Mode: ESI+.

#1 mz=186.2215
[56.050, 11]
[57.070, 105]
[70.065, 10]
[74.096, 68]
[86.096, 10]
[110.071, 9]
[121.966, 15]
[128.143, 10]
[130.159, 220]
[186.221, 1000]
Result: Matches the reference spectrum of Tributylamine. Formula C12H27N, ion [M+H]+, structure N(CCCC)(CCCC)CCCC. tR 9.4 min.
Annotated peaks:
- 57.070 C4H9+ (*CCCC)
- 74.096 C4H12N+
- 86.096 C5H12N+
- 128.143 C8H18N+ (*N(CCCC)CCCC)
- 130.159 C8H20N+ (*N(CCCC)CCCC)
- 186.221 C12H28N+ (precursor)

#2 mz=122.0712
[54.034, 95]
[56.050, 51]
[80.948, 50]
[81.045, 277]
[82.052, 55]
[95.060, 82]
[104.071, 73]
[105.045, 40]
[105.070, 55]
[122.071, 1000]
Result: The ion is C6H8N3+. tR 9.3 min.
Annotated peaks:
- 54.034 C3H4N+ loss of C3H4N2
- 56.050 C3H6N+ loss of C3H2N2
- 81.045 C4H5N2+ loss of C2H3N
- 95.060 C5H7N2+ loss of HCN
- 105.045 C6H5N2+ loss of NH3
- 122.071 C6H8N3+ (precursor)

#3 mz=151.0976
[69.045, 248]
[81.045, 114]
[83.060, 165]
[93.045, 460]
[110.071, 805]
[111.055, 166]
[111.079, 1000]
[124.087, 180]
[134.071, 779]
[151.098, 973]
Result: The ion is C7H11N4+. tR 9.4 min.
Annotated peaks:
- 69.045 C3H5N2+ loss of C4H6N2
- 81.045 C4H5N2+ loss of C3H6N2
- 83.060 C4H7N2+ loss of C3H4N2
- 93.045 C5H5N2+ loss of C2H6N2
- 110.071 C5H8N3+ loss of C2H3N
- 124.087 C6H10N3+ loss of HCN
- 134.071 C7H8N3+ loss of NH3
- 151.098 C7H11N4+ (precursor)

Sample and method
Source: Mus musculus
MS platform: Q Exactive
Sample metadata: material: jejunum; genotype: wild type; extract: 70% methanol
Project: BAAT knockout mouse metabolome
